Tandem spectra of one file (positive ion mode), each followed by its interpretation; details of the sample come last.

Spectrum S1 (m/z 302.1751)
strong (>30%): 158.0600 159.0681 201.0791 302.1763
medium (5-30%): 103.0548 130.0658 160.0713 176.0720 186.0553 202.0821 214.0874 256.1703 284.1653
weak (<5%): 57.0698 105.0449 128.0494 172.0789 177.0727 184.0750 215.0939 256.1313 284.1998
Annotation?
Fragments: 214.0874 C13H12NO2+, 158.0600 C10H8NO+, 130.0658 C9H8N+. Ion C18H24NO3+, likely [M+H]+ of C18H23NO3; structure open. Eluted at 802 s.

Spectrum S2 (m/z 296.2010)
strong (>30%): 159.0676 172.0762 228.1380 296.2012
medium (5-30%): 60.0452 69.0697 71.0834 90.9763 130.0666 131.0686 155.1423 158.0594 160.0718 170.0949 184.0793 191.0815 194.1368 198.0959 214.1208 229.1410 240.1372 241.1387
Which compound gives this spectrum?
Composition C20H26NO+; not identified further. Likely class: Quinolines and derivatives. Eluted at 863 s.

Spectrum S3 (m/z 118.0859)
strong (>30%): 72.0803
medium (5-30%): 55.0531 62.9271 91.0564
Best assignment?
Composition C5H12NO2+; not identified further. Likely class: Carboxylic acids and derivatives. Eluted at 863 s.

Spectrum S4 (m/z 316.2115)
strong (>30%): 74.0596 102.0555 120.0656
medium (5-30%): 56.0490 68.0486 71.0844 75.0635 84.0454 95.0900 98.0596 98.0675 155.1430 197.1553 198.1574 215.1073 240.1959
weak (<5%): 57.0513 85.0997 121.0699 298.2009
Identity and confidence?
Fragments: 120.0656 C4H10NO3+, 102.0555 C4H8NO2+, 74.0596 C3H8NO+, 56.0490 C3H6N+. Level 3: C16H29NO5 | [M+H]+ | C(CCC)CCCCCC(=O)CC(=O)NC(CCO)C(=O)O or isomer. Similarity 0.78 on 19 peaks. Eluted at 785 s.

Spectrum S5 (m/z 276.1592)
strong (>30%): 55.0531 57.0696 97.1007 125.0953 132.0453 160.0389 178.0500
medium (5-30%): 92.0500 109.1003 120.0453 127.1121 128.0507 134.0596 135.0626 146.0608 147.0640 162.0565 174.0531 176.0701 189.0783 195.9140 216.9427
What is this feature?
Peaks explained: 160.0389 C9H6NO2+, 132.0453 C8H6NO+, 125.0953 C8H13O+, 57.0696 C4H9+. Ion C16H22NO3+, likely [M+H]+ of C16H21NO3; structure open. Eluted at 805 s.
Structure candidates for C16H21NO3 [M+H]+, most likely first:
3-Heptyl-3-hydroxy-2,4(1H,3H)-quinoline-dione, CCCCCCCC1(O)C(=O)c2ccccc2N=C1O: 0.33
2-heptyl-4-hydroxy-1-oxido-4H-quinolin-1-ium-3-one, CCCCCCCC1=[N+]([O-])c2ccccc2C(O)C1=O: 0.06
other: 0.61

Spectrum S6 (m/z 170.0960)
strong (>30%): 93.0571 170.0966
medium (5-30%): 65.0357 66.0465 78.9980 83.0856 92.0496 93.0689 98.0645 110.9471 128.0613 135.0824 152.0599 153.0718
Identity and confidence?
Composition C12H12N+; not identified further. Likely class: Benzene and substituted derivatives. Eluted at 871 s.

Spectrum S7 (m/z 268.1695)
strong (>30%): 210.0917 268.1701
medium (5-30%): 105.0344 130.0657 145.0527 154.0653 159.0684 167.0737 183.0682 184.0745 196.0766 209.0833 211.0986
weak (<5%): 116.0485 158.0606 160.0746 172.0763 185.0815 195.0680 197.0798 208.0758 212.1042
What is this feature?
Main product ions: 210.0917 C14H12NO+, 196.0766 C13H10NO+. Ion C18H22NO+; neutral C18H21NO, RDBE 9; structure open. Eluted at 866 s.

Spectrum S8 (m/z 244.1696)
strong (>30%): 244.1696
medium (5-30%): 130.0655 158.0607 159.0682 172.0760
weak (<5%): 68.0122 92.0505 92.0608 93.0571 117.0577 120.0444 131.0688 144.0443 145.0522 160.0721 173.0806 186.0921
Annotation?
Main product ions: 172.0760 C11H10NO+, 158.0607 C10H8NO+, 130.0655 C9H8N+. Composition C16H22NO+; not identified further. Likely class: Quinolines and derivatives. Eluted at 811 s.

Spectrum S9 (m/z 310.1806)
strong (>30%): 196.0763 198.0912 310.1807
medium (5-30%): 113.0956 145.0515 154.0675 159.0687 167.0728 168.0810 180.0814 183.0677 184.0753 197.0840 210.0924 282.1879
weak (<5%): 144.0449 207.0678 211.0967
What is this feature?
Composition C20H24NO2+; not identified further. Eluted at 844 s.

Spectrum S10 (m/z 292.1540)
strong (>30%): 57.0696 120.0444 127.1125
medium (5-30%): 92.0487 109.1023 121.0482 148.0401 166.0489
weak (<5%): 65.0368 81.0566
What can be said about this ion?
Fragments: 120.0444 C7H6NO+, 57.0696 C4H9+. Ion C16H22NO4+, likely [M+H]+ of C16H21NO4; structure open. Eluted at 779 s.
Structure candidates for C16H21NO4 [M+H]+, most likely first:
(3-oxo-1,4-benzoxazin-4-yl) octanoate, CCCCCCCC(=O)ON1C(=O)COc2ccccc21: 0.16
CCCCCCCC(=O)OC(=O)C1=CC(=NC)C=CC1=O: 0.05
CCCCCCCC(=O)Nc1ccccc1C(=O)C(=O)O (in silico): 0.04
other: 0.75

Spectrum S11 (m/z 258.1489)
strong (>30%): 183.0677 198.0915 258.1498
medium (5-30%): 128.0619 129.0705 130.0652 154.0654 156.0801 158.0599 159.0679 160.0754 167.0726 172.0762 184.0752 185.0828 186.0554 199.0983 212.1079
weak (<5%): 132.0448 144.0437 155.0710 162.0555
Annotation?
Fragments: 212.1079 C14H14NO+, 198.0915 C13H12NO+, 184.0752 C12H10NO+, 156.0801 C11H10N+, 154.0654 C11H8N+, 130.0652 C9H8N+. Formula only (level 4): ion C16H20NO2+; adduct uncertain. Eluted at 762 s.

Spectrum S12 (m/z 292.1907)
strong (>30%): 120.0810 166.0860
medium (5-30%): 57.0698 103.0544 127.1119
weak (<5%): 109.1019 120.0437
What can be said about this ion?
Characteristic ions: 120.0810 phenylalanine immonium. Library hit: Phe-C8:0; C17H25NO3; [M+H]+; CCCCCCCC(=O)NC(Cc1ccccc1)C(=O)O. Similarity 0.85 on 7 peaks. Eluted at 831 s.

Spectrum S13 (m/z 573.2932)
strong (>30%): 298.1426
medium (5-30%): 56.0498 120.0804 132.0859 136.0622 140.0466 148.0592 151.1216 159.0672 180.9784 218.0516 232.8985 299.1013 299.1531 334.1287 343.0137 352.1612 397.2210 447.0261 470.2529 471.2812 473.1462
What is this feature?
Ion C32H42N2NaO6+, likely [2M+Na]+ of C16H21NO3; structure open. Another ion of the same compound would help confirm this. Eluted at 807 s.

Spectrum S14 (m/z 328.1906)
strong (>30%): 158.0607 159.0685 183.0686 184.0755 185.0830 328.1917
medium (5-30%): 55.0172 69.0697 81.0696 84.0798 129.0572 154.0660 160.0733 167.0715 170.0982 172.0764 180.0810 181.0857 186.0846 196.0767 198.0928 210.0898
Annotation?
Assigned ions: 184.0755 C12H10NO+, 158.0607 C10H8NO+, 154.0660 C11H8N+, 55.0172 C3H3O+. Formula only (level 4): ion C20H26NO3+; adduct uncertain. Eluted at 780 s.

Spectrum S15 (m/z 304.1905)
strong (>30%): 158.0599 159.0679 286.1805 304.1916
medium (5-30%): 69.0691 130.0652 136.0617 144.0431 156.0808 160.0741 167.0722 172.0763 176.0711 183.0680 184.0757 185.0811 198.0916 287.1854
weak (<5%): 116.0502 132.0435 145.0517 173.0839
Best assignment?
Main product ions: 286.1805 C18H24NO2+, 176.0711 C10H10NO2+, 172.0763 C11H10NO+, 158.0599 C10H8NO+, 156.0808 C11H10N+, 130.0652 C9H8N+. Composition C18H26NO3+; not identified further. Likely class: Quinolines and derivatives. Eluted at 786 s.

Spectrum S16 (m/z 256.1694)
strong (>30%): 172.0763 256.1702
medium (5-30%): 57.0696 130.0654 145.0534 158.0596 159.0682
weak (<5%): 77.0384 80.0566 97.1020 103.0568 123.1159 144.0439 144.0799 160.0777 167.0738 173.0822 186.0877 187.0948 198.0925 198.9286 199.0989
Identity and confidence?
Fragment formulas: 172.0763 C11H10NO+, 158.0596 C10H8NO+, 130.0654 C9H8N+, 57.0696 C4H9+. Composition C17H22NO+; not identified further. Likely class: Quinolines and derivatives. Eluted at 772 s.

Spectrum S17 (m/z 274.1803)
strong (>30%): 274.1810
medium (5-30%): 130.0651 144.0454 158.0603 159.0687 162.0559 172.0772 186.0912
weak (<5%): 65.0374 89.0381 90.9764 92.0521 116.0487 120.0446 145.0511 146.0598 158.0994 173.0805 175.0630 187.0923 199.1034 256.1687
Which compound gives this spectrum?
Fragment formulas: 186.0912 C12H12NO+, 158.0603 C10H8NO+. Ion C17H24NO2+, likely [M+H]+ of C17H23NO2; structure open. Likely class: Quinolines and derivatives. Eluted at 850 s.
Structure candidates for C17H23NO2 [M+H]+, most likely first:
2-n-octyl-4-hydroxyquinoline N-oxide, CCCCCCCCc1cc(O)c2ccccc2[n+]1[O-]: 0.23
2-heptyl-1-methoxy-4(1H)-quinolinone, CCCCCCCc1cc(=O)c2ccccc2n1OC: 0.03
other: 0.74

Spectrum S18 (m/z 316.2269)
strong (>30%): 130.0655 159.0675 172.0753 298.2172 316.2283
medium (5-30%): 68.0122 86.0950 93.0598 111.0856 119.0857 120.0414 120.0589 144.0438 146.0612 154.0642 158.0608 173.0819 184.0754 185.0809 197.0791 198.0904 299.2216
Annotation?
Main product ions: 298.2172 C20H28NO+, 172.0753 C11H10NO+. Ion C20H30NO2+, likely [M+H]+ of C20H29NO2; structure open. Likely class: Quinolines and derivatives. Eluted at 808 s.
Structure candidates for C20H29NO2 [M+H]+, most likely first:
CCCCCCCCC(O)CCc1cc(=O)c2ccccc2[nH]1 (in silico): 0.04
1-oxido-2-undecyl-1H-quinolin-1-ium-4-one, CCCCCCCCCCCC1=CC(=O)c2ccccc2[NH+]1[O-]: 0.03
CCCCCCCCCC(O)Cc1cc(=O)c2ccccc2[nH]1 (in silico): 0.03
other: 0.90

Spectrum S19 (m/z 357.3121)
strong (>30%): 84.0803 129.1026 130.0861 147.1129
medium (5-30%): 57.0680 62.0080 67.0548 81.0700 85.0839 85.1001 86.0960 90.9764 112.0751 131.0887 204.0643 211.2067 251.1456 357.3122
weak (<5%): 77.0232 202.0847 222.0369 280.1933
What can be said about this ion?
Fragments: 147.1129 C6H15N2O2+, 130.0861 C6H12NO2+, 84.0803 C5H10N+. Formula C20H40N2O3, ion [M+H]+. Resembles Lys-C14:0 (CCCCCCCCCCCCCC(=O)NC(CCCCN)C(=O)O) but not peak for peak; possibly an isomer. Branching and double-bond position are not determined by this spectrum. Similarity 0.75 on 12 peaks. Eluted at 826 s.

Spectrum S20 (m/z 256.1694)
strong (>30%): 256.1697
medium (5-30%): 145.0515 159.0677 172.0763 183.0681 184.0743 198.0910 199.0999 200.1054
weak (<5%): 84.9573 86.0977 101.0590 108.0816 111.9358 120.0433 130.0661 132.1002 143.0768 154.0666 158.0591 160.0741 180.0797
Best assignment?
Fragments: 198.0910 C13H12NO+, 172.0763 C11H10NO+, 158.0591 C10H8NO+, 130.0661 C9H8N+, 108.0816 C7H10N+. Composition C17H22NO+; not identified further. Likely class: Quinolines and derivatives. Eluted at 822 s.

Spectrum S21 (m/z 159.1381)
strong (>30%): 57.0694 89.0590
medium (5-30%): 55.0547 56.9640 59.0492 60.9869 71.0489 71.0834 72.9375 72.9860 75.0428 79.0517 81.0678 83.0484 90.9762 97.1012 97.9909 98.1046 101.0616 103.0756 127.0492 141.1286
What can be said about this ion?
Main product ions: 103.0756 C5H11O2+, 57.0694 C4H9+. Ion C9H19O2+, likely [M+H]+ of C9H18O2; structure open. Eluted at 842 s.
Structure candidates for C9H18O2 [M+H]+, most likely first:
Methyl n-octanoate, CCCCCCCC(=O)OC: 0.21
Perlargonic acid, CCCCCCCCC(=O)O: 0.06
7-methyloctanoic acid, CC(C)CCCCCC(=O)O: 0.05
other: 0.68

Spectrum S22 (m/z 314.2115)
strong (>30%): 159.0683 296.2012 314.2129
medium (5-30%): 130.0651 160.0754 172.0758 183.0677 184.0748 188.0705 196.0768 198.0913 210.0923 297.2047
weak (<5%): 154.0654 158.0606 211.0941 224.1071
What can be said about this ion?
Fragments: 296.2012 C20H26NO+, 188.0705 C11H10NO2+, 172.0758 C11H10NO+, 130.0651 C9H8N+. Composition C20H28NO2+; not identified further. Eluted at 822 s.

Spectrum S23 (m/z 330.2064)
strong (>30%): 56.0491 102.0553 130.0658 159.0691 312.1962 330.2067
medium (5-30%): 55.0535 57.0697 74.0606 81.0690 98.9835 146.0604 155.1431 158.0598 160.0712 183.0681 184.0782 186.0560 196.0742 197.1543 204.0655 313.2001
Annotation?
Assigned ions: 312.1962 C20H26NO2+, 197.1543 C12H21O2+, 155.1431 C10H19O+, 130.0658 C9H8N+, 102.0553 C4H8NO2+, 56.0491 C3H6N+. Composition C20H28NO3+; not identified further. Eluted at 843 s.
Structure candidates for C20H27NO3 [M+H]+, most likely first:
Hetisine, C=C1CC23CC4C5C6(C)CC(O)CC57C(C2C(O)C1C(O)C37)N4C6: 0.11
2-decyl-4-oxo-1H-quinoline-3-carboxylic acid, CCCCCCCCCCc1[nH]c2ccccc2c(=O)c1C(=O)O: 0.06
other: 0.83

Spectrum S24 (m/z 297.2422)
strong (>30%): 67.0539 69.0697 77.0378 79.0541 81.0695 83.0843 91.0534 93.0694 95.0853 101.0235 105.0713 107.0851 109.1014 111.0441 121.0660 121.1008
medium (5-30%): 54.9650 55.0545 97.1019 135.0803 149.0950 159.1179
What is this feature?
Fragment formulas: 95.0853 C7H11+, 93.0694 C7H9+, 91.0534 C7H7+, 81.0695 C6H9+, 79.0541 C6H7+, 67.0539 C5H7+. Composition C18H33O3+; not identified further. Eluted at 840 s.

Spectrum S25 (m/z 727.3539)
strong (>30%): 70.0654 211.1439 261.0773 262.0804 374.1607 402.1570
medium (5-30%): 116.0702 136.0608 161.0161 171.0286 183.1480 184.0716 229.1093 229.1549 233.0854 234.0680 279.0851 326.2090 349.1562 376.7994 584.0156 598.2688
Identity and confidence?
Assigned ions: 374.1607 C21H20N5O2+, 261.0773 C15H9N4O+, 211.1439 C11H19N2O2+, 70.0654 C4H8N+. Formula only (level 4): C39H44F2N8O4, [M+H]+. Eluted at 836 s.

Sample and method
Organism or sample type: Pseudomonas aeruginosa
Instrument: timsTOF Pro
Strain: isolate F2030
Material: bacterial cell pellet
Extract: methanol
Time: grown to OD600 about 2
Medium: LB medium
Method: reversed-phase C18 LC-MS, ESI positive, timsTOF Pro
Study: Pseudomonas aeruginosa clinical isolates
